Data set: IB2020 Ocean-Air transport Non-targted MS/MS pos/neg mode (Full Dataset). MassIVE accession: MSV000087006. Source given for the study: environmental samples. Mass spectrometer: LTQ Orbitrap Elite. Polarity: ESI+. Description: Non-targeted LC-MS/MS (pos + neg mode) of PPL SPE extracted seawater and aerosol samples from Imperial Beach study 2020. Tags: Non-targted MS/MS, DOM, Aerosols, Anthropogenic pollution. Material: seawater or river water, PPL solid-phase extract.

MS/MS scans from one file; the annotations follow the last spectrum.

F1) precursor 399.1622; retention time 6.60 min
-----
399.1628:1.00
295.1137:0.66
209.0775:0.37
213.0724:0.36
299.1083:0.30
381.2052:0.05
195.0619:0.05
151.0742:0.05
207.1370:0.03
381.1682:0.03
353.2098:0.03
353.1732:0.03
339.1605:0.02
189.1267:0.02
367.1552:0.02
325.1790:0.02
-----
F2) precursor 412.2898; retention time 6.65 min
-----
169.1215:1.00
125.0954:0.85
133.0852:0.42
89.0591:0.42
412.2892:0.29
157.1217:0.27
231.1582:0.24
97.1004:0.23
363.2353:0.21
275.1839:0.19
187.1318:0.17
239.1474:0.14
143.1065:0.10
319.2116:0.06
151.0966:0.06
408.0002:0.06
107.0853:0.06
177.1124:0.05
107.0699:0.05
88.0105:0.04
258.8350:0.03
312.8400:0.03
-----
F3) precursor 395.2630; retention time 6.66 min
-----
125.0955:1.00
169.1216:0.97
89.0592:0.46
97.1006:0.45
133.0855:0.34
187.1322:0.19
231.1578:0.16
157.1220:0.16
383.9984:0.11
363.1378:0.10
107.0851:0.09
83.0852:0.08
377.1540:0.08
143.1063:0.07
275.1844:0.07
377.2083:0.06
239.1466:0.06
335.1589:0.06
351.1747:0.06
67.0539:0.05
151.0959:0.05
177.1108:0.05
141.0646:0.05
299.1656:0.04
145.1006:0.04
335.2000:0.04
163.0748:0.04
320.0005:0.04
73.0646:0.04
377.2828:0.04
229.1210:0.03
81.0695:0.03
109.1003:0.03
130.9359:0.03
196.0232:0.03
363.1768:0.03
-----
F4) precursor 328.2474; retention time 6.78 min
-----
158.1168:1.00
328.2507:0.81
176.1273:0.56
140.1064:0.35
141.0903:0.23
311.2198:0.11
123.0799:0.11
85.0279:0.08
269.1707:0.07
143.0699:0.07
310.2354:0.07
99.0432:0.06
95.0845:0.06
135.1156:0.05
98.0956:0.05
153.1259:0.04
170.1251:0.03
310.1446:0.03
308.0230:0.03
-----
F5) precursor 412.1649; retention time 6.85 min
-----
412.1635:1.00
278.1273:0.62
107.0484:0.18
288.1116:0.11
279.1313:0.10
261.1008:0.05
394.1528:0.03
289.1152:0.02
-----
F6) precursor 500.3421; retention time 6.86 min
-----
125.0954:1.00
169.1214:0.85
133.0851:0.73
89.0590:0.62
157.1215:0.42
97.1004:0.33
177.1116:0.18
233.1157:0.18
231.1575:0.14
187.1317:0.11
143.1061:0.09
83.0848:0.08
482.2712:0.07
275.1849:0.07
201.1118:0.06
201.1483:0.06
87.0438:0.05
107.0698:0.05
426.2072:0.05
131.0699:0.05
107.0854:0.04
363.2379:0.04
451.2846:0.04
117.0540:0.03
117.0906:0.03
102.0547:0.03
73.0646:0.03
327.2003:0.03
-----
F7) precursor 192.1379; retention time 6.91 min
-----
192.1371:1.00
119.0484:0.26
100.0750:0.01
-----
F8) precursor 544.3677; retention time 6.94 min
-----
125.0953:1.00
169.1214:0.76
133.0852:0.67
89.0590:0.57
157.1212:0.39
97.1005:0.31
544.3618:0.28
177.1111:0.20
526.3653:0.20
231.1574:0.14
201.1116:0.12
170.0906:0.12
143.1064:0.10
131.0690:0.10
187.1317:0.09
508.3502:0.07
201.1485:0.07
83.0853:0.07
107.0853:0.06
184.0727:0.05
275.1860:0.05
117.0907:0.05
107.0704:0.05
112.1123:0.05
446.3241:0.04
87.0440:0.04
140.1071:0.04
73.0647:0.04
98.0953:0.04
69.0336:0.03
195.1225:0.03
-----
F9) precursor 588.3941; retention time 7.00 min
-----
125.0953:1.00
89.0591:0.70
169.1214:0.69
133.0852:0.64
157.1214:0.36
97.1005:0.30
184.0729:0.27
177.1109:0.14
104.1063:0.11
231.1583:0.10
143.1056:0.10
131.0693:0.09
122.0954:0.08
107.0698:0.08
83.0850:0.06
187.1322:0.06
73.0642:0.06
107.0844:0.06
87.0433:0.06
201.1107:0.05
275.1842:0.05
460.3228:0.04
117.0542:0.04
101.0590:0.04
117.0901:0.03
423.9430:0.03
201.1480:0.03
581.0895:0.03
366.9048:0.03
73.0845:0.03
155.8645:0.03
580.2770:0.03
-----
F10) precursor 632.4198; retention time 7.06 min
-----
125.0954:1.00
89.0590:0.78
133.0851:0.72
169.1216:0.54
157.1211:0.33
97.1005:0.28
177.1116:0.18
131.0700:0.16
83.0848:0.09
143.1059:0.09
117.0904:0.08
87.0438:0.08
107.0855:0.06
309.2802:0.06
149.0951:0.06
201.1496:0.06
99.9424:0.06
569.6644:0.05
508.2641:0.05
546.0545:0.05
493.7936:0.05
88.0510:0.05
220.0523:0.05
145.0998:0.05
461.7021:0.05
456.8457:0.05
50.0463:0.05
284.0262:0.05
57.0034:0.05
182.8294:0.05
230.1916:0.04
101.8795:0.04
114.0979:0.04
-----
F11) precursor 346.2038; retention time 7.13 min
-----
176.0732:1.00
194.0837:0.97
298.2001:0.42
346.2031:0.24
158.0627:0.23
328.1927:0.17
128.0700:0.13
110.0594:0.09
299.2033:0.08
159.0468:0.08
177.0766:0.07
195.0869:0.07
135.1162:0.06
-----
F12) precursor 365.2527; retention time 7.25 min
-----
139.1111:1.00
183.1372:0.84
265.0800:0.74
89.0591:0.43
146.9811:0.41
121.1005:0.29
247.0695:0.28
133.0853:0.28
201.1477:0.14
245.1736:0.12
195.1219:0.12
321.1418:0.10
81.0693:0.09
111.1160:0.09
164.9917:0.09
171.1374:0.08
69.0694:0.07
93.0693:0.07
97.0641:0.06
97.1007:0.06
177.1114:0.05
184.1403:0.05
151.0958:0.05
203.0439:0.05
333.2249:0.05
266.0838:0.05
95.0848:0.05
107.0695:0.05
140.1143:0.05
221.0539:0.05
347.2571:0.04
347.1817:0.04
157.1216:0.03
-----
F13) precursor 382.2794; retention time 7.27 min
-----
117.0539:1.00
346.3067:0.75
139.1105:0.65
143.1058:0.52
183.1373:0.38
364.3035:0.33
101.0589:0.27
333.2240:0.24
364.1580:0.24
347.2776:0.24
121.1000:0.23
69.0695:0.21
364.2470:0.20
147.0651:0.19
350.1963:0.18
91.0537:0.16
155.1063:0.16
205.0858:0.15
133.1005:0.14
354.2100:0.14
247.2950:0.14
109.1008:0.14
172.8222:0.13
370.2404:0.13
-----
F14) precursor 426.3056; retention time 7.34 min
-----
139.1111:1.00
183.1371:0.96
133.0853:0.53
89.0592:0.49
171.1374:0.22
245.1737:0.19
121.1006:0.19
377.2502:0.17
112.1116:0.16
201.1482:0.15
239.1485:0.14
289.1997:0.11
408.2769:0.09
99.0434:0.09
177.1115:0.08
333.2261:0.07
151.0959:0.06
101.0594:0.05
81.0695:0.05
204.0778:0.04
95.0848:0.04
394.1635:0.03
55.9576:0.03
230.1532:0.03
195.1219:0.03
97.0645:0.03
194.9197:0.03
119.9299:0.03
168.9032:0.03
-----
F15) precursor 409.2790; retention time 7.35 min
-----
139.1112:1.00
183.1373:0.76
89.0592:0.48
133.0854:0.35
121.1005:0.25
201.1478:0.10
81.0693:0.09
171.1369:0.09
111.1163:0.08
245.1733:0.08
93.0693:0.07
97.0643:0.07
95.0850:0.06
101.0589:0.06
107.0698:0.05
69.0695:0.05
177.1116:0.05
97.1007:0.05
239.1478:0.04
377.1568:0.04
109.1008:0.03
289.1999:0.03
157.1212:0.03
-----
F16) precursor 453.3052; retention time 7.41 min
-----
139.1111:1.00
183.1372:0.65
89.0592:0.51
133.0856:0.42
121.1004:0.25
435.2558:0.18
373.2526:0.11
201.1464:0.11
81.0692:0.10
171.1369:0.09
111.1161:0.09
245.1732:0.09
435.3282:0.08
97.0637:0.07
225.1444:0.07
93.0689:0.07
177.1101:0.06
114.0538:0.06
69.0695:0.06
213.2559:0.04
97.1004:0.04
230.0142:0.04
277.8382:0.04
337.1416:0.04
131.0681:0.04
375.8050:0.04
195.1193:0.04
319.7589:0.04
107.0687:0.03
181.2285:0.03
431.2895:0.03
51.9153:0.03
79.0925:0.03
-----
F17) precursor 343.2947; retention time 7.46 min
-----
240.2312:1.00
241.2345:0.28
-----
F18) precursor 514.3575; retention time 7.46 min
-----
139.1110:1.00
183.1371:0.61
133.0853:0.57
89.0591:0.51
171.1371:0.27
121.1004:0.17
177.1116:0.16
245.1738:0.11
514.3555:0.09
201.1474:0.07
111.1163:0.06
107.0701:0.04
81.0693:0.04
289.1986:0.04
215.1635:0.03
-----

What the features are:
F1 (399.1622): Likely formula C17H28O9 ([M+Na]+, ion C17H28NaO9+). Class: Carboxylic acids and derivatives.
Peak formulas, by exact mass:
- 151.0742: C9H11O2+
- 195.0619: C8H12NaO4+
- 207.1370: C13H19O2+
- 209.0775: C9H14NaO4+
- 213.0724: C8H14NaO5+
- 295.1137: C13H20NaO6+
- 299.1083: C12H20NaO7+
- 399.1628: C17H28NaO9+ precursor
Candidates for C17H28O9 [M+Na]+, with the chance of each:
- COC(=O)CC(C)OC(=O)CC(C)OC(=O)CC(C)OC(=O)CC(C)O (in silico) 20%
- other 80%
F2 (412.2898): Likely formula C19H38O8 ([M+NH4]+, ion C19H42NO8+). Class: Fatty Acyls.
Peak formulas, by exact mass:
- 89.0591: C4H9O2+
- 97.1004: C7H13+
- 107.0699: C4H11O3+
- 107.0853: C8H11+
- 125.0954: C8H13O+
- 133.0852: C6H13O3+
- 143.1065: C8H15O2+
- 151.0966: C6H15O4+
- 157.1217: C9H17O2+
- 169.1215: C10H17O2+
- 187.1318: C10H19O3+
- 239.1474: C10H23O6+
- 363.2353: C18H35O7+ (CH7NO lost)
- 412.2892: C19H42NO8+ precursor
F3 (395.2630): Likely formula C19H38O8 ([M+H]+, ion C19H39O8+). Class: Fatty Acyls.
Peak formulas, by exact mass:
- 67.0539: C5H7+
- 83.0852: C6H11+
- 89.0592: C4H9O2+
- 97.1006: C7H13+
- 107.0851: C8H11+
- 125.0955: C8H13O+
- 133.0855: C6H13O3+
- 143.1063: C8H15O2+
- 145.1006: C11H13+
- 151.0959: C6H15O4+
- 157.1220: C9H17O2+
- 169.1216: C10H17O2+
- 177.1108: C8H17O4+
- 187.1322: C10H19O3+
- 231.1578: C12H23O4+
- 275.1844: C14H27O5+
F4 (328.2474): Level 3: C18H33NO4 | [M+H]+ | CC(C)CC1NC(=O)CCCCCCCC(C)OC(=O)CC1O or isomer.
Peak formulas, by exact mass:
- 123.0799: C8H11O+
- 135.1156: C10H15+
- 140.1064: C8H14NO+
- 158.1168: C8H16NO2+
- 176.1273: C8H18NO3+
- 310.2354: C18H32NO3+ (H2O lost)
F5 (412.1649): [M+H]+ of Coelenteramide (C25H21N3O3); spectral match. OC(Cc1ccc(O)cc1)=Nc1ncc(-c2ccc(O)cc2)nc1Cc1ccccc1.
Peak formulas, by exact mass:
- 107.0484: C7H7O+ hydroxybenzyl
- 261.1008: C17H13N2O+ (*c1ncc(-c2ccc(O)cc2)nc1Cc1ccccc1)
- 278.1273: C17H16N3O+
- 288.1116: C18H14N3O+
- 394.1528: C25H20N3O2+ (H2O lost)
- 412.1635: C25H22N3O3+ precursor
F6 (500.3421): Likely formula C23H46O10 ([M+NH4]+, ion C23H50NO10+). Class: Fatty Acyls.
Peak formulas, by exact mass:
- 83.0848: C6H11+
- 87.0438: C4H7O2+
- 89.0590: C4H9O2+
- 97.1004: C7H13+
- 107.0698: C4H11O3+
- 125.0954: C8H13O+
- 131.0699: C6H11O3+
- 133.0851: C6H13O3+
- 143.1061: C8H15O2+
- 157.1215: C9H17O2+
- 169.1214: C10H17O2+
- 177.1116: C8H17O4+
- 187.1317: C10H19O3+
- 201.1118: C10H17O4+
- 201.1483: C11H21O3+
- 231.1575: C12H23O4+
- 233.1157: C14H17O3+
- 275.1849: C14H27O5+
Candidates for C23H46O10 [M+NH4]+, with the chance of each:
- COC(=O)CCCCCCCOCCOCCOCCOCCOCCOCCOCCO (in silico) 15%
- other 85%
F7 (192.1379): Composition C12H18NO+; not identified further. Class: Benzene and substituted derivatives.
Peak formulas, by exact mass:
- 100.0750: C5H10NO+ (C7H8 lost)
- 119.0484: C8H7O+ (C4H11N lost)
- 192.1371: C12H18NO+ precursor
F8 (544.3677): Likely formula C25H50O11 ([M+NH4]+, ion C25H54NO11+).
Peak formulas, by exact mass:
- 83.0853: C6H11+
- 87.0440: C4H7O2+
- 89.0590: C4H9O2+
- 97.1005: C7H13+
- 107.0704: C4H11O3+
- 107.0853: C8H11+
- 117.0907: C6H13O2+
- 125.0953: C8H13O+
- 131.0690: C6H11O3+
- 133.0852: C6H13O3+
- 143.1064: C8H15O2+
- 157.1212: C9H17O2+
- 169.1214: C10H17O2+
- 177.1111: C8H17O4+
- 187.1317: C10H19O3+
- 201.1116: C10H17O4+
- 201.1485: C11H21O3+
- 231.1574: C12H23O4+
- 544.3618: C25H54NO11+ precursor
Candidates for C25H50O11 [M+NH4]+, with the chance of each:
- COC(=O)CCCCCCCOCCOCCOCCOCCOCCOCCOCCOCCO (in silico) 13%
- other 87%
F9 (588.3941): Likely formula C27H54O12 ([M+NH4]+, ion C27H58NO12+).
Peak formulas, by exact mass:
- 73.0642: C4H9O+
- 83.0850: C6H11+
- 87.0433: C4H7O2+
- 89.0591: C4H9O2+
- 97.1005: C7H13+
- 101.0590: C5H9O2+
- 107.0698: C4H11O3+
- 107.0844: C8H11+
- 117.0542: C5H9O3+
- 125.0953: C8H13O+
- 131.0693: C6H11O3+
- 133.0852: C6H13O3+
- 143.1056: C8H15O2+
- 157.1214: C9H17O2+
- 169.1214: C10H17O2+
- 177.1109: C8H17O4+
- 184.0729: C9H12O4+•
- 187.1322: C10H19O3+
- 201.1107: C10H17O4+
- 231.1583: C12H23O4+
- 275.1842: C14H27O5+
- 460.3228: C24H46NO7+
F10 (632.4198): Likely formula C29H58O13 ([M+NH4]+, ion C29H62NO13+). Class: Fatty Acyls.
Peak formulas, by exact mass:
- 83.0848: C6H11+
- 87.0438: C4H7O2+
- 89.0590: C4H9O2+
- 97.1005: C7H13+
- 107.0855: C8H11+
- 117.0904: C6H13O2+
- 125.0954: C8H13O+
- 131.0700: C6H11O3+
- 133.0851: C6H13O3+
- 143.1059: C8H15O2+
- 145.0998: C11H13+
- 149.0951: C10H13O+
- 157.1211: C9H17O2+
- 169.1216: C10H17O2+
- 177.1116: C8H17O4+
Candidates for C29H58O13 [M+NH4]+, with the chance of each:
- COC(=O)CCCCCCCOCCOCCOCCOCCOCCOCCOCCOCCOCCOCCO (in silico) 16%
- other 84%
F11 (346.2038): Best ion formula, uncertain: C17H32NO4S+.
Peak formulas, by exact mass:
- 110.0594: C6H8NO+
- 128.0700: C6H10NO2+
- 135.1162: C10H15+
- 158.0627: C7H12NOS+
- 159.0468: C7H11O2S+
- 176.0732: C7H14NO2S+
- 194.0837: C7H16NO3S+
- 298.2001: C16H28NO4+ (CH4S lost)
- 328.1927: C17H30NO3S+ (H2O lost)
- 346.2031: C17H32NO4S+ precursor
F12 (365.2527): Likely formula C18H36O7 ([M+H]+, ion C18H37O7+).
Peak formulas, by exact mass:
- 69.0694: C5H9+
- 81.0693: C6H9+
- 89.0591: C4H9O2+
- 93.0693: C7H9+
- 95.0848: C7H11+
- 97.0641: C6H9O+
- 97.1007: C7H13+
- 107.0695: C4H11O3+
- 111.1160: C8H15+
- 121.1005: C9H13+
- 133.0853: C6H13O3+
- 139.1111: C9H15O+
- 151.0958: C6H15O4+
- 171.1374: C10H19O2+
- 177.1114: C8H17O4+
- 183.1372: C11H19O2+
- 195.1219: C8H19O5+
- 201.1477: C11H21O3+
- 245.1736: C13H25O4+
- 333.2249: C17H33O6+ (CH4O lost)
F13 (382.2794): Composition C18H40NO7+; not identified further. This ion alone may not settle the call.
Peak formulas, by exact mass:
- 69.0695: C5H9+
- 91.0537: C7H7+
- 101.0589: C5H9O2+
- 109.1008: C8H13+
- 117.0539: C5H9O3+
- 121.1000: C9H13+
- 133.1005: C10H13+
- 139.1105: C9H15O+
- 143.1058: C8H15O2+
- 147.0651: C6H11O4+
- 155.1063: C9H15O2+
- 183.1373: C11H19O2+
F14 (426.3056): Likely formula C20H40O8 ([M+NH4]+, ion C20H44NO8+).
Peak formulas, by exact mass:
- 81.0695: C6H9+
- 89.0592: C4H9O2+
- 99.0434: C5H7O2+
- 101.0594: C5H9O2+
- 121.1006: C9H13+
- 133.0853: C6H13O3+
- 139.1111: C9H15O+
- 151.0959: C6H15O4+
- 171.1374: C10H19O2+
- 177.1115: C8H17O4+
- 183.1371: C11H19O2+
- 201.1482: C11H21O3+
- 239.1485: C10H23O6+
- 333.2261: C17H33O6+ (C3H11NO2 lost)
- 377.2502: C19H37O7+ (CH7NO lost)
Candidates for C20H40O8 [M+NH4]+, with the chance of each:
- COC(=O)CCCCCCCCOCCOCCOCCOCCOCCO (in silico) 13%
- other 87%
F15 (409.2790): Likely formula C20H40O8 ([M+H]+, ion C20H41O8+).
Peak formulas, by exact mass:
- 69.0695: C5H9+
- 81.0693: C6H9+
- 89.0592: C4H9O2+
- 93.0693: C7H9+
- 95.0850: C7H11+
- 97.0643: C6H9O+
- 97.1007: C7H13+
- 101.0589: C5H9O2+
- 107.0698: C4H11O3+
- 111.1163: C8H15+
- 121.1005: C9H13+
- 133.0854: C6H13O3+
- 139.1112: C9H15O+
- 171.1369: C10H19O2+
- 177.1116: C8H17O4+
- 183.1373: C11H19O2+
- 201.1478: C11H21O3+
- 239.1478: C10H23O6+
- 245.1733: C13H25O4+
F16 (453.3052): Likely formula C22H44O9 ([M+H]+, ion C22H45O9+).
Peak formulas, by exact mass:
- 69.0695: C5H9+
- 81.0692: C6H9+
- 89.0592: C4H9O2+
- 93.0689: C7H9+
- 97.0637: C6H9O+
- 97.1004: C7H13+
- 111.1161: C8H15+
- 121.1004: C9H13+
- 133.0856: C6H13O3+
- 139.1111: C9H15O+
- 171.1369: C10H19O2+
- 183.1372: C11H19O2+
- 213.2559: C15H33+
- 245.1732: C13H25O4+
F17 (343.2947): Composition C19H39N2O3+; not identified further.
Peak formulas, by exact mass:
- 240.2312: C15H30NO+
F18 (514.3575): Likely formula C24H48O10 ([M+NH4]+, ion C24H52NO10+). Class: Fatty Acyls.
Peak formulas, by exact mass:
- 81.0693: C6H9+
- 89.0591: C4H9O2+
- 107.0701: C4H11O3+
- 111.1163: C8H15+
- 121.1004: C9H13+
- 133.0853: C6H13O3+
- 139.1110: C9H15O+
- 171.1371: C10H19O2+
- 177.1116: C8H17O4+
- 183.1371: C11H19O2+
- 201.1474: C11H21O3+
- 245.1738: C13H25O4+
- 514.3555: C24H52NO10+ precursor
Candidates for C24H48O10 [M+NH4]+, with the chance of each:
- COC(=O)CCCCCCCCOCCOCCOCCOCCOCCOCCOCCO (in silico) 10%
- other 90%
